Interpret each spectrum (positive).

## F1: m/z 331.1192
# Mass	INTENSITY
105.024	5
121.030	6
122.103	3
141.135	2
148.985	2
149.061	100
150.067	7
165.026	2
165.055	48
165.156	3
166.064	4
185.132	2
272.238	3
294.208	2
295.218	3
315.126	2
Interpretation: Likely formula C18H18O6 ([M+H]+, ion C18H19O6+). Estimated probability 0.91. It comes off at 5.6 min.
Candidates for C18H18O6 [M+H]+, with the chance of each: O=C(OCCOCCOC(=O)c1ccc(O)cc1)c1ccccc1 (in silico): 0.17 | O=C(OCCOCCOC(=O)c1ccccc1O)c1ccccc1 (in silico): 0.06 | not listed: 0.77
Peaks: m/z 165.055 C9H9O3+ | m/z 149.061 C9H9O2+ | m/z 121.030 C7H5O2+

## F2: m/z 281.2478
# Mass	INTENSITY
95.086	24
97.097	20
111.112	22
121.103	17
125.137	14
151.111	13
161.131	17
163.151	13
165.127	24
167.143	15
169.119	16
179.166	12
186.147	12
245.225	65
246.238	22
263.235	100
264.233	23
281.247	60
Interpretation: Ion formula C18H33O2+; adduct and structure open. Estimated probability 0.93. It comes off at 6.7 min.
Peaks: m/z 281.247 C18H33O2+ (precursor) | m/z 263.235 C18H31O+ loss of H2O | m/z 245.225 C18H29+ loss of 2 H2O | m/z 167.143 C11H19O+ | m/z 165.127 C11H17O+ | m/z 151.111 C10H15O+ | m/z 121.103 C9H13+ | m/z 95.086 C7H11+

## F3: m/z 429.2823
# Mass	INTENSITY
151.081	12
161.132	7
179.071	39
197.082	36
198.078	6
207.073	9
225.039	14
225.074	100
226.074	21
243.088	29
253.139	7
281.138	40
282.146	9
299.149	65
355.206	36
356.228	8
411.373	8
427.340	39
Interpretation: Likely formula C23H40O7 ([M+H]+, ion C23H41O7+). Estimated probability 0.92. It comes off at 7.1 min.
Peaks: m/z 299.149 C15H23O6+ | m/z 243.088 C11H15O6+ | m/z 225.074 C11H13O5+ | m/z 197.082 C10H13O4+ | m/z 179.071 C10H11O3+ | m/z 161.132 C12H17+

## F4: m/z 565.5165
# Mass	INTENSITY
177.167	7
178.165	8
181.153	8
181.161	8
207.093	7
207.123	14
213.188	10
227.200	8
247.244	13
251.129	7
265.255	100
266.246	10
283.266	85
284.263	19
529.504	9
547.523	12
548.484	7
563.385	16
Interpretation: Ion formula C36H69O4+; adduct and structure open. Estimated probability 0.94. It comes off at 7.7 min.
Peaks: m/z 283.266 C18H35O2+ | m/z 265.255 C18H33O+ | m/z 247.244 C18H31+ | m/z 227.200 C14H27O2+

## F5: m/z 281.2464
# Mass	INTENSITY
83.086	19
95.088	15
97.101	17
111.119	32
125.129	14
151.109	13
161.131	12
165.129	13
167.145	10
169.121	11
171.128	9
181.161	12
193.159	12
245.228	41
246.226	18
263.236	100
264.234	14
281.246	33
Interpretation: Ion formula C18H33O2+; adduct and structure open. Estimated probability 1.00. It comes off at 6.2 min.
Peaks: m/z 281.246 C18H33O2+ (precursor) | m/z 263.236 C18H31O+ loss of H2O | m/z 245.228 C18H29+ loss of 2 H2O | m/z 193.159 C13H21O+ loss of C5H12O | m/z 181.161 C12H21O+ | m/z 169.121 C10H17O2+ | m/z 167.145 C11H19O+ | m/z 165.129 C11H17O+ | m/z 111.119 C8H15+ | m/z 97.101 C7H13+ | m/z 83.086 C6H11+

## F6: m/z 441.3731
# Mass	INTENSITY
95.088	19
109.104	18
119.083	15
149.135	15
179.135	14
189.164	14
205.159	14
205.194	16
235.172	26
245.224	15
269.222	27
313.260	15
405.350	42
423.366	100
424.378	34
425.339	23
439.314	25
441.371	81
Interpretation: Ion formula C30H49O2+; adduct and structure open. Estimated probability 0.92. It comes off at 7.6 min.
Candidates, with the chance of each: Protopanaxatriol, CC(C)=CCCC(C)(O)C1CCC2(C)C1C(O)CC1C3(C)CCC(O)C(C)(C)C3C(O)CC12C as [M+H-2H2O]+: 0.06 | Rubiarbonol B, CC(C)C1CC(O)C2C1(C)CCC1(C)C3C(=CCC21C)C1(C)CCC(O)C(C)(C)C1CC3O as [M+H-H2O]+: 0.04 | rubiyunnanol B, CC(C)C1CC=C2C1(C)CCC1(C)C3C(=CCC21C)C1(C)CCC(O)C(C)(C)C1CC3O as [M+H]+: 0.03 | not listed: 0.87
Peaks: m/z 441.371 C30H49O2+ (precursor) | m/z 425.339 C29H45O2+ loss of CH4 | m/z 423.366 C30H47O+ loss of H2O | m/z 405.350 C30H45+ loss of 2 H2O | m/z 245.224 C18H29+ | m/z 235.172 C15H23O2+ | m/z 205.194 C15H25+ | m/z 205.159 C14H21O+ | m/z 189.164 C14H21+

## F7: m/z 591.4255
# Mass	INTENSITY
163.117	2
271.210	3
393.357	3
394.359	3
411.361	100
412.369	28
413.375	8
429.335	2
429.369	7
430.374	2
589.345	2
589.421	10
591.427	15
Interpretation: Likely formula C35H58O7 ([M+H]+, ion C35H59O7+). Estimated probability 0.92. It comes off at 7.2 min.
Candidates for C35H58O7 [M+H]+, with the chance of each: CCC(CCC(C)C1CCC2C3C(=O)C=C4CC(OC5OC(CO)C(O)C(O)C5O)CCC4(C)C3CCC12C)C(C)C: 0.47 | not listed: 0.53
Peaks: m/z 591.427 C35H59O7+ (precursor) | m/z 429.369 C29H49O2+ | m/z 411.361 C29H47O+

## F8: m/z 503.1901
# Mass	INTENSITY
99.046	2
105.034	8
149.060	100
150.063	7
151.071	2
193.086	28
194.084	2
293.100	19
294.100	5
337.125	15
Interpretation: Likely formula C26H30O10 ([M+H]+, ion C26H31O10+). Likely class: Benzene and substituted derivatives. Estimated probability 0.98. It comes off at 5.6 min.
Candidates for C26H30O10 [M+H]+, with the chance of each: O=C(CCC(=O)OCCOCCOC(=O)c1ccccc1)OCCOCCOC(=O)c1ccccc1 (in silico): 0.22 | not listed: 0.78
Peaks: m/z 293.100 C15H17O6+ | m/z 193.086 C11H13O3+ | m/z 149.060 C9H9O2+ | m/z 105.034 C7H5O+

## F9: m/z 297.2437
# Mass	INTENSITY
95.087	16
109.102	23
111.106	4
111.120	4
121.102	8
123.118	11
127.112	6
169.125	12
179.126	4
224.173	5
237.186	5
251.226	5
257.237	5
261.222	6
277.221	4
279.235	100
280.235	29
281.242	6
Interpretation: Ion formula C18H33O3+; adduct and structure open. Estimated probability 1.00. It comes off at 6.3 min.
Peaks: m/z 279.235 C18H31O2+ loss of H2O | m/z 261.222 C18H29O+ loss of 2 H2O | m/z 237.186 C15H25O2+ loss of C3H8O | m/z 127.112 C8H15O+ | m/z 123.118 C9H15+ | m/z 121.102 C9H13+ | m/z 109.102 C8H13+ | m/z 95.087 C7H11+

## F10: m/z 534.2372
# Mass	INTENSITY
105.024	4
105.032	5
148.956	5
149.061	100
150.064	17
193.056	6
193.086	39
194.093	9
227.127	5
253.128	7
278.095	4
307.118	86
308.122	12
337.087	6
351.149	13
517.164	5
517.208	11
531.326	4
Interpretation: Likely formula C27H32O10 ([M+NH4]+, ion C27H36NO10+). Estimated probability 0.93. It comes off at 5.8 min.
Candidates for C27H32O10 [M+NH4]+, with the chance of each: O=C(CCCC(=O)OCCOCCOC(=O)c1ccccc1)OCCOCCOC(=O)c1ccccc1 (in silico): 0.20 | not listed: 0.80
Peaks: m/z 517.208 C27H33O10+ loss of NH3 | m/z 307.118 C16H19O6+ | m/z 278.095 C21H12N+ | m/z 253.128 C10H21O7+ | m/z 227.127 C12H19O4+ | m/z 193.086 C11H13O3+ | m/z 149.061 C9H9O2+ | m/z 105.032 C7H5O+

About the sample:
Source given for the study: environmental samples
Mass spectrometer: maXis
Study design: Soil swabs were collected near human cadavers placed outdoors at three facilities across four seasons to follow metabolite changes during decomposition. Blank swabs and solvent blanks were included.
Sample: treatment: cadaver decomposition; setting: temperate forest facility; material: soil swab near human cadaver; method: reverse phase C18, positive ESI, maXis II
Project: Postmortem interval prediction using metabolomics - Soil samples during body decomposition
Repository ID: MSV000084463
